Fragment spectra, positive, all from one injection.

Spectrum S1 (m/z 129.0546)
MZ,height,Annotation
55.0548,522,C4H7+ (C2H2O3 lost)
69.0338,1000,C4H5O+ (C2H4O2 lost)
70.0372,21,
83.0493,316,C5H7O+ (CH2O2 lost)
87.0442,36,
111.0441,248,C6H7O2+ (H2O lost)
129.0544,113,C6H9O3+ (precursor)
Assignment: Ion C6H9O3+, likely [M+H]+ of C6H8O3; structure open. tR 326 s.
Possible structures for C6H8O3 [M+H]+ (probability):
2-Acetylbutyrolactone, CC(=O)C1CCOC1=O: 15%
5-acetyloxolan-2-one, CC(=O)C1CCC(=O)O1: 6%
3,3a,4,6a-tetrahydro-2H-furo[2,3-b]furan-5-one, O=C1CC2CCOC2O1: 6%
other: 73%

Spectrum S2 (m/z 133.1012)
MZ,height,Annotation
71.9296,164,
72.9374,116,
89.9399,142,
91.0542,606,C7H7+ (C3H6 lost)
92.9004,270,
98.0965,349,
105.0699,997,C8H9+ (C2H4 lost)
107.9506,112,
130.9665,88,
133.1012,1000,C10H13+ (precursor)
Assignment: Ion formula C10H13+; adduct and structure open. tR 327 s.

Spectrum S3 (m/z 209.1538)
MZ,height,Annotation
54.9699,42,
83.0495,55,C5H7O+
92.9048,47,
107.0855,77,C8H11+
121.1014,75,C9H13+ (C4H8O2 lost)
139.1119,48,C9H15O+ (C4H6O lost)
146.1182,61,
149.0958,72,C10H13O+ (C3H8O lost)
163.1469,47,
209.1535,1000,C13H21O2+ (precursor)
Assignment: Ion formula C13H21O2+; adduct and structure open. tR 340 s.
Possible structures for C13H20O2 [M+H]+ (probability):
5-(cyclohexen-1-yl)-3-propyloxolan-2-one, CCCC1CC(C2=CCCCC2)OC1=O: 10%
CC=CC12CCCC1CC(C)(C)C(=O)O2: 4%
other: 86%

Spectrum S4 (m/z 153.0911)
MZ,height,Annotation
69.0703,154,C5H9+ (C4H4O2 lost)
71.9296,222,
93.0701,508,C7H9+ (C2H4O2 lost)
107.0855,1000,C8H11+ (CH2O2 lost)
109.1012,154,C8H13+ (CO2 lost)
111.0805,776,C7H11O+ (C2H2O lost)
130.9663,205,
135.0806,647,C9H11O+ (H2O lost)
148.9768,547,
153.0911,634,C9H13O2+ (precursor)
Assignment: Ion formula C9H13O2+; adduct and structure open. tR 342 s.
Possible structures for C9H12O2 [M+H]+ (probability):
2-Propenyl 2,4-hexadienoate, C=CCOC(=O)C=CC=CC: 8%
[(2Z,4Z)-hepta-2,4,6-trienyl] acetate, C=CC=CC=CCOC(C)=O: 3%
other: 89%

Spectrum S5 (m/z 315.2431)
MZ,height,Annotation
102.0915,45,C5H12NO+
148.8484,40,
164.1075,88,C10H14NO+
220.1699,146,C14H22NO+ (C6H9N lost)
258.1854,1000,C17H24NO+ (C3H7N lost)
259.1890,45,
298.2182,49,
315.2427,277,C20H31N2O+ (precursor)
Assignment: Ion formula probably C20H31N2O+. tR 343 s.

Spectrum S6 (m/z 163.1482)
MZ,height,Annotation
67.0547,124,C5H7+ (C7H12 lost)
79.0545,255,C6H7+ (C6H12 lost)
81.0701,356,C6H9+ (C6H10 lost)
83.0859,71,C6H11+ (C6H8 lost)
93.0699,363,C7H9+ (C5H10 lost)
95.0856,302,C7H11+ (C5H8 lost)
107.0855,470,C8H11+ (C4H8 lost)
121.1012,869,C9H13+ (C3H6 lost)
135.1168,63,C10H15+ (C2H4 lost)
163.1482,1000,C12H19+ (precursor)
Assignment: Ion formula C12H19+; adduct and structure open. tR 355 s.

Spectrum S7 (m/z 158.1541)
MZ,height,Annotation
55.9350,71,
57.0702,31,C4H9+
58.0656,239,C3H8N+
102.0914,68,C5H12NO+ (C4H8 lost)
123.1168,55,C9H15+ (H2O + NH3 lost)
128.9508,96,
135.9452,64,
140.1066,33,
146.9614,45,
158.1540,1000,C9H20NO+ (precursor)
Assignment: Ion C9H20NO+, likely [M+H]+ of C9H19NO; structure open. tR 356 s.
Possible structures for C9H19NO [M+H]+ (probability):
2,2,6,6-Tetramethyl-4-piperidinol, CC1(C)CC(O)CC(C)(C)N1: 49%
6-ethyl-2,2-dimethylpiperidin-4-ol, CCC1CC(O)CC(C)(C)N1: 7%
2,2,4,6-tetramethylpiperidin-4-ol, CC1CC(C)(O)CC(C)(C)N1: 4%
other: 40%

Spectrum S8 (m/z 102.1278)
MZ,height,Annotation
57.0703,51,C4H9+ (C2H7N lost)
58.0656,49,C3H8N+ (C3H8 lost)
59.0608,30,
67.0547,41,
72.0811,36,C4H10N+ (C2H6 lost)
74.0967,156,C4H12N+ (C2H4 lost)
84.0809,101,
84.9598,16,
85.0648,54,
102.1278,1000,C6H16N+ (precursor)
Assignment: Ion C6H16N+, likely [M+H]+ of C6H15N; structure open. tR 363 s.
Possible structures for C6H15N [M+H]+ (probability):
Triethylamine, CCN(CC)CC: 39%
N,N-dimethylbutylamine, CCCCN(C)C: 3%
other: 58%

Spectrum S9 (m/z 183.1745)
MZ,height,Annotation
55.0548,194,C4H7+
67.0545,272,C5H7+
69.0701,89,C5H9+
81.0702,309,C6H9+
83.0856,208,C6H11+
95.0855,1000,C7H11+ (C5H12O lost)
109.1014,357,C8H13+ (C4H10O lost)
113.9640,155,
123.0802,453,
131.9741,110,
Assignment: Ion C12H23O+, likely [M+H]+ of C12H22O; structure open. tR 377 s.

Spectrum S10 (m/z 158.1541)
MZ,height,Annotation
55.9348,28,
57.0703,29,C4H9+
58.0656,260,C3H8N+
85.0650,25,C5H9O+ (C4H11N lost)
102.0913,48,C5H12NO+ (C4H8 lost)
123.1167,56,C9H15+ (H2O + NH3 lost)
128.9506,41,
135.9454,23,
140.1066,31,
158.1540,1000,C9H20NO+ (precursor)
Assignment: Ion C9H20NO+, likely [M+H]+ of C9H19NO; structure open. tR 389 s.
Possible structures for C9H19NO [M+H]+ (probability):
2,2,6,6-Tetramethyl-4-piperidinol, CC1(C)CC(O)CC(C)(C)N1: 49%
6-ethyl-2,2-dimethylpiperidin-4-ol, CCC1CC(O)CC(C)(C)N1: 7%
2,2,4,6-tetramethylpiperidin-4-ol, CC1CC(C)(O)CC(C)(C)N1: 4%
other: 40%

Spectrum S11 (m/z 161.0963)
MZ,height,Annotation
105.0700,138,C8H9+ (C3H4O lost)
119.0856,275,C9H11+ (C2H2O lost)
128.0621,298,C10H8+•
133.1013,327,C10H13+ (CO lost)
143.0856,896,C11H11+ (H2O lost)
161.0961,1000,C11H13O+ (precursor)
Assignment: Ion C11H13O+, likely [M+H]+ of C11H12O; structure open. tR 399 s.

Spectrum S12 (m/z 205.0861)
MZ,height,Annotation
57.0704,293,C4H9+
61.0401,82,
103.0945,57,
109.0649,45,C7H9O+ (C5H4O2 lost)
149.0234,1000,C8H5O3+ (C4H8 lost)
159.1170,75,
163.1117,42,
Assignment: Ion formula C12H13O3+; adduct and structure open. tR 404 s.
Possible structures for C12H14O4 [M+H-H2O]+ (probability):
Diethyl phthalate, CCOC(=O)c1ccccc1C(=O)OCC: 30%
Monobutyl phthalate, CCCCOC(=O)c1ccccc1C(=O)O: 8%
other: 62%

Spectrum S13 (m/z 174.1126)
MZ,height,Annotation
74.0240,818,C2H4NO2+
74.0605,120,C3H8NO+
83.0855,159,C6H11+ (C2H5NO3 lost)
118.0500,407,C4H8NO3+ (C4H8 lost)
128.1067,129,C7H14NO+ (CH2O2 lost)
148.9776,116,
151.9373,133,
156.1021,792,C8H14NO2+ (H2O lost)
157.1048,116,
174.1127,1000,C8H16NO3+ (precursor)
Assignment: Ion C8H16NO3+, likely [M+H]+ of C8H15NO3; structure open. tR 411 s.

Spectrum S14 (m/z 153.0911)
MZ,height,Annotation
81.0700,179,C6H9+ (C3H4O2 lost)
93.0701,386,C7H9+ (C2H4O2 lost)
95.0493,161,C6H7O+ (C3H6O lost)
96.0808,216,
107.0856,241,C8H11+ (CH2O2 lost)
108.0807,193,
111.0804,1000,C7H11O+ (C2H2O lost)
125.0963,193,C8H13O+ (CO lost)
135.0805,265,C9H11O+ (H2O lost)
153.0908,384,C9H13O2+ (precursor)
Assignment: Ion formula C9H13O2+; adduct and structure open. tR 432 s.

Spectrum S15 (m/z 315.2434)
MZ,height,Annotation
98.1037,45,
164.1069,95,C10H14NO+
166.1156,58,
220.1698,167,C14H22NO+ (C6H9N lost)
258.1854,1000,C17H24NO+ (C3H7N lost)
259.1886,116,
298.2166,121,C20H28NO+ (NH3 lost)
315.2438,297,C20H31N2O+ (precursor)
Assignment: Ion formula probably C20H31N2O+. tR 434 s.

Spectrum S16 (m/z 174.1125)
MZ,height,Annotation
74.0240,722,C2H4NO2+
74.0603,104,C3H8NO+
83.0858,207,C6H11+ (C2H5NO3 lost)
110.0965,117,C7H12N+ (CH2O2 + H2O lost)
118.0498,305,C4H8NO3+ (C4H8 lost)
128.1069,96,C7H14NO+ (CH2O2 lost)
151.9381,193,
156.1021,683,C8H14NO2+ (H2O lost)
157.1046,144,
174.1129,1000,C8H16NO3+ (precursor)
Assignment: Ion C8H16NO3+, likely [M+H]+ of C8H15NO3; structure open. tR 441 s.

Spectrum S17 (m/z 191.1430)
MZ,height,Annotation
57.0704,174,C4H9+
93.0696,79,C7H9+ (C6H10O lost)
98.0966,100,
105.0699,118,C8H9+ (C5H10O lost)
121.1012,89,C9H13+ (C4H6O lost)
135.1168,116,C10H15+ (C3H4O lost)
161.0965,152,C11H13O+ (C2H6 lost)
163.1118,424,C11H15O+ (C2H4 lost)
174.1489,150,
191.1428,1000,C13H19O+ (precursor)
Assignment: Ion formula C13H19O+; adduct and structure open. tR 443 s.

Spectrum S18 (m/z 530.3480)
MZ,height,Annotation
57.0704,46,C4H9+
85.0649,92,C5H9O+
91.0544,62,C7H7+
111.0805,74,C7H11O+
127.0752,76,C7H11O2+
133.1012,1000,C10H13+
149.0965,224,C10H13O+
153.0913,109,C9H13O2+
171.1016,216,C9H15O3+
189.1123,156,C9H17O4+
Assignment: Ion formula C31H48NO6+; adduct and structure open. Class: Benzene and substituted derivatives. tR 447 s.

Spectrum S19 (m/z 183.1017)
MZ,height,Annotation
95.0854,348,C7H11+ (C3H4O3 lost)
97.0653,84,C6H9O+ (C4H6O2 lost)
99.0440,99,C5H7O2+ (C5H8O lost)
109.1013,117,C8H13+ (C2H2O3 lost)
113.9638,211,
119.0860,124,C9H11+ (CH2O2 + H2O lost)
123.0803,1000,C8H11O+ (C2H4O2 lost)
137.0959,233,C9H13O+ (CH2O2 lost)
165.0900,87,
165.1023,127,
Assignment: Ion C10H15O3+, likely [M+H]+ of C10H14O3; structure open. tR 460 s.

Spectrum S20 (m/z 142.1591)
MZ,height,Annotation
55.0547,263,C4H7+ (C5H13N lost)
69.0702,1000,C5H9+ (C4H11N lost)
72.0811,268,C4H10N+ (C5H10 lost)
72.9375,212,
83.0858,388,C6H11+ (C3H9N lost)
100.1120,240,C6H14N+ (C3H6 lost)
113.9635,426,
114.1153,334,
131.9738,224,
142.1591,296,C9H20N+ (precursor)
Assignment: Ion formula C9H20N+; adduct and structure open. tR 468 s.

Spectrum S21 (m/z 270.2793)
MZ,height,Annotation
57.0704,165,C4H9+
71.0859,231,C5H11+
74.0430,43,
158.1541,251,C9H20NO+
270.2794,1000,C17H36NO+ (precursor)
Assignment: Ion C17H36NO+, likely [M+H]+ of C17H35NO; structure open. tR 471 s.
Possible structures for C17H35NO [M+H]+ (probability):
N,N-bis(2-ethylhexyl)formamide, CCCCC(CC)CN(C=O)CC(CC)CCCC: 28%
N,N-dioctylformamide, CCCCCCCCN(C=O)CCCCCCCC: 6%
N-octylnonanamide, CCCCCCCCNC(=O)CCCCCCCC: 4%
other: 62%

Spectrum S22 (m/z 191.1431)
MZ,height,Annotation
57.0704,262,C4H9+
105.0701,139,C8H9+ (C5H10O lost)
121.1013,102,C9H13+ (C4H6O lost)
132.0809,141,
135.1174,79,C10H15+ (C3H4O lost)
149.0966,84,C10H13O+ (C3H6 lost)
161.0959,146,C11H13O+ (C2H6 lost)
163.1118,559,C11H15O+ (C2H4 lost)
174.1486,144,
191.1430,1000,C13H19O+ (precursor)
Assignment: Ion formula C13H19O+; adduct and structure open. tR 473 s.

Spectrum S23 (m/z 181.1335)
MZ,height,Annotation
93.0700,42,C7H9+ (C3H8N2O lost)
107.0855,57,C8H11+ (C2H6N2O lost)
108.0450,38,C6H6NO+ (C4H11N lost)
121.1011,119,C9H13+ (CH4N2O lost)
123.0804,398,C8H11O+ (C2H6N2 lost)
125.0708,148,C6H9N2O+ (C4H8 lost)
135.0803,63,C9H11O+ (CH6N2 lost)
139.0756,58,
163.0745,40,
181.1337,1000,C10H17N2O+ (precursor)
Assignment: Ion formula C10H17N2O+; adduct and structure open. tR 481 s.

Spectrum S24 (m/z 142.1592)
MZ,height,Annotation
55.0546,233,C4H7+ (C5H13N lost)
69.0703,1000,C5H9+ (C4H11N lost)
72.0812,213,C4H10N+ (C5H10 lost)
83.0859,445,C6H11+ (C3H9N lost)
85.0650,141,
97.0648,166,
100.1122,257,C6H14N+ (C3H6 lost)
113.9637,335,
114.1153,239,
142.1590,337,C9H20N+ (precursor)
Assignment: Ion formula C9H20N+; adduct and structure open. tR 498 s.

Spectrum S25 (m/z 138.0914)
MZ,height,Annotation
67.0546,18,C5H7+ (C3H5NO lost)
81.0701,17,C6H9+ (C2H3NO lost)
93.0699,22,C7H9+ (CH3NO lost)
95.0856,37,C7H11+ (HNCO lost)
97.0649,46,C6H9O+ (C2H3N lost)
113.9639,29,
121.0762,30,
121.1013,17,
128.9506,26,
138.0914,1000,C8H12NO+ (precursor)
Assignment: Ion formula C8H12NO+; adduct and structure open. tR 514 s.

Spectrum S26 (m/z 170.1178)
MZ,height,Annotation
81.0702,380,C6H9+ (C3H7NO2 lost)
100.1121,219,C6H14N+ (C3H2O2 lost)
109.0649,755,C7H9O+ (C2H7NO lost)
111.0440,318,C6H7O2+ (C3H9N lost)
112.0757,292,C6H10NO+ (C3H6O lost)
123.0804,423,C8H11O+ (CH5NO lost)
124.1122,383,C8H14N+ (CH2O2 lost)
125.1072,190,
152.1072,249,C9H14NO+ (H2O lost)
170.1176,1000,C9H16NO2+ (precursor)
Assignment: Ion formula C9H16NO2+; adduct and structure open. tR 534 s.

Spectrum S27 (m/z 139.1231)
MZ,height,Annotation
80.9481,76,
93.0700,40,C7H9+ (CH6N2 lost)
97.0650,95,
97.0762,103,C5H9N2+ (C3H6 lost)
98.0966,100,C6H12N+ (C2H3N lost)
111.0917,107,C6H11N2+ (C2H4 lost)
113.9637,49,
121.0760,29,
121.1012,57,
139.1230,1000,C8H15N2+ (precursor)
Assignment: Ion formula C8H15N2+; adduct and structure open. tR 544 s.

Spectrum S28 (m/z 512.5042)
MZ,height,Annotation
57.0704,62,C4H9+
88.0757,147,C4H10NO+
161.8134,57,
256.2637,929,C16H34NO+
257.2679,119,
283.2633,1000,C18H35O2+
284.2671,58,
311.2939,58,C20H39O2+
363.0042,52,
512.5042,722,C32H66NO3+ (precursor)
Assignment: Ion formula C32H66NO3+; adduct and structure open. tR 579 s.

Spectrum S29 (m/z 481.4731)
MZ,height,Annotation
225.2323,339,C14H29N2+
226.1957,93,
226.2166,1000,C14H28NO+
227.2212,81,
243.2432,250,C14H31N2O+
281.2979,276,
282.2796,996,C18H36NO+
283.2817,107,
284.2043,69,
299.3063,231,C18H39N2O+
Assignment: Ion C30H61N2O2+, likely [M+H]+ of C30H60N2O2; structure open. tR 585 s.
Possible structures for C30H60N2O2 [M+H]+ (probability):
CCCCCCCCCCCCCCCC(=O)NCCNC(=O)CCCCCCCCCCC (in silico): 18%
other: 82%

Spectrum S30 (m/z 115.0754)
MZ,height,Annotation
55.0547,194,C4H7+ (C2H4O2 lost)
57.0339,302,C3H5O+ (C3H6O lost)
59.0495,105,C3H7O+ (C3H4O lost)
69.0701,273,C5H9+ (CH2O2 lost)
70.0652,84,
72.0810,110,
74.0966,145,
79.0544,88,C6H7+ (2 H2O lost)
97.0648,1000,C6H9O+ (H2O lost)
115.0754,218,C6H11O2+ (precursor)
Assignment: Ion C6H11O2+, likely [M+H]+ of C6H10O2; structure open. tR 593 s.
Possible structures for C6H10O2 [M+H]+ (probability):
Hexane-2,5-dione, CC(=O)CCC(C)=O: 19%
4-hydroxyhex-4-en-2-one, CC=C(O)CC(C)=O: 8%
1-prop-1-en-2-yloxypropan-2-one, C=C(C)OCC(C)=O: 4%
other: 69%

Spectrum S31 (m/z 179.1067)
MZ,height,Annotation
95.0859,115,C7H11+ (C4H4O2 lost)
105.0697,105,C8H9+ (C3H6O2 lost)
109.1010,80,C8H13+ (C3H2O2 lost)
123.0803,66,C8H11O+ (C3H4O lost)
133.1008,157,C10H13+ (CH2O2 lost)
136.0883,96,
137.0961,1000,C9H13O+ (C2H2O lost)
161.0964,167,C11H13O+ (H2O lost)
161.1315,64,
179.1061,671,C11H15O2+ (precursor)
Assignment: Ion formula C11H15O2+; adduct and structure open. tR 602 s.

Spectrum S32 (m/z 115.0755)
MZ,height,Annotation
55.0547,196,C4H7+ (C2H4O2 lost)
57.0339,308,C3H5O+ (C3H6O lost)
59.0498,75,C3H7O+ (C3H4O lost)
69.0702,176,C5H9+ (CH2O2 lost)
72.0811,160,
74.0967,127,
75.0444,212,C3H7O2+ (C3H4 lost)
79.0541,79,C6H7+ (2 H2O lost)
97.0649,1000,C6H9O+ (H2O lost)
115.0755,297,C6H11O2+ (precursor)
Assignment: Ion C6H11O2+, likely [M+H]+ of C6H10O2; structure open. tR 623 s.
Possible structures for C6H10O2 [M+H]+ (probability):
Hexane-2,5-dione, CC(=O)CCC(C)=O: 19%
4-hydroxyhex-4-en-2-one, CC=C(O)CC(C)=O: 8%
1-prop-1-en-2-yloxypropan-2-one, C=C(C)OCC(C)=O: 4%
other: 69%

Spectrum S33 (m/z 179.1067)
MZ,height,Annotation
81.0700,60,C6H9+ (C5H6O2 lost)
91.8655,99,
109.1010,114,C8H13+ (C3H2O2 lost)
114.0936,57,
121.1014,104,C9H13+ (C2H2O2 lost)
133.1013,145,C10H13+ (CH2O2 lost)
136.0882,99,
137.0961,1000,C9H13O+ (C2H2O lost)
161.0959,147,C11H13O+ (H2O lost)
179.1063,597,C11H15O2+ (precursor)
Assignment: Ion formula C11H15O2+; adduct and structure open. tR 632 s.

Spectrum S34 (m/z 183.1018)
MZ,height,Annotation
66.0441,53,
95.0856,378,C7H11+ (C3H4O3 lost)
97.0648,67,C6H9O+ (C4H6O2 lost)
109.0652,78,C7H9O+ (C3H6O2 lost)
109.1013,133,C8H13+ (C2H2O3 lost)
123.0806,1000,C8H11O+ (C2H4O2 lost)
124.0842,81,
137.0965,119,C9H13O+ (CH2O2 lost)
165.0909,118,C10H13O2+ (H2O lost)
183.1024,86,C10H15O3+ (precursor)
Assignment: Ion C10H15O3+, likely [M+H]+ of C10H14O3; structure open. tR 648 s.

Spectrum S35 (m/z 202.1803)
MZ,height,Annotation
62.0608,140,C2H8NO+
102.0914,410,C5H12NO+
107.9610,65,
202.1801,1000,C11H24NO2+ (precursor)
Assignment: Ion C11H24NO2+, likely [M+H]+ of C11H23NO2; structure open. tR 661 s.
Possible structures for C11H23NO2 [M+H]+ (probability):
4-Hydroxy-1-(2-hydroxyethyl)-2,2,6,6-tetramethylpiperidine, CC1(C)CC(O)CC(C)(C)N1CCO: 42%
other: 58%

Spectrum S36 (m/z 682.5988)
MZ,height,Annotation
57.0704,581,C4H9+
69.0702,297,C5H9+
71.0858,932,C5H11+
81.0701,464,C6H9+
83.0857,308,C6H11+
95.0856,535,C7H11+
99.0805,547,C6H11O+
109.1014,332,C8H13+
383.3153,1000,C23H43O4+
437.3630,549,C27H49O4+
Assignment: triacylglycerol; TG 38:1; C41H76O6; [M+NH4]+. Sum composition; the individual chains are not resolved. tR 663 s.

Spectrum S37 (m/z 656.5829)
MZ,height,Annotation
57.0704,329,C4H9+
71.0495,344,C4H7O+
71.0859,266,C5H11+
81.0701,177,C6H9+
85.1014,188,C6H13+
95.0856,251,C7H11+
109.1012,164,C8H13+
355.2846,213,C21H39O4+
383.3159,1000,C23H43O4+
551.5037,189,C35H67O4+
Assignment: Ion C39H78NO6+, likely [M+NH4]+ of C39H74O6; structure open. tR 679 s.

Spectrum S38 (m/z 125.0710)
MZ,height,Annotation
66.0342,6,
83.0605,87,C4H7N2+ (C2H2O lost)
84.0445,319,C4H6NO+ (C2H3N lost)
85.0478,7,
97.0759,15,C5H9N2+ (CO lost)
107.0604,56,C6H7N2+ (H2O lost)
125.0710,1000,C6H9N2O+ (precursor)
Assignment: Ion formula C6H9N2O+; adduct and structure open. tR 707 s.

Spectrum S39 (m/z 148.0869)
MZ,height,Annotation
64.9277,21,
66.0342,135,C4H4N+ (C4H6N2 lost)
80.0496,35,C5H6N+ (C3H4N2 lost)
80.9480,160,
107.0604,391,C6H7N2+ (C2H3N lost)
108.0630,10,
121.0763,37,C7H9N2+ (HCN lost)
123.9644,57,
124.9680,47,
148.0869,1000,C8H10N3+ (precursor)
Assignment: Ion formula C8H10N3+; adduct and structure open. tR 708 s.

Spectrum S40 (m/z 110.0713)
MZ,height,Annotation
67.0546,6,
68.0499,7,C4H6N+ (CH2N2 lost)
69.0451,71,C3H5N2+ (C2H3N lost)
70.0291,6,
70.0655,25,C4H8N+ (CN2 lost)
77.9990,6,
83.0605,25,C4H7N2+ (HCN lost)
87.0042,56,
93.0448,39,C5H5N2+ (NH3 lost)
110.0713,1000,C5H8N3+ (precursor)
Assignment: Ion formula C5H8N3+; adduct and structure open. tR 708 s.

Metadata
Sample origin: Pseudomonas psychrophila
Acquired on: Q Exactive
Preparation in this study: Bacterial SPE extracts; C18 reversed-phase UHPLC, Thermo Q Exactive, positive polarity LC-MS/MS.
Study design: Extracts of Pseudomonas psychrophila isolates from cheese were profiled by untargeted LC-MS/MS. Some cultures were grown with added iron (3 mM Fe), alongside blanks and standard mixes.
Dose: 3 mM
Method: C18 RP, positive, Q Exactive
Treatment: 3 mM iron added
Project: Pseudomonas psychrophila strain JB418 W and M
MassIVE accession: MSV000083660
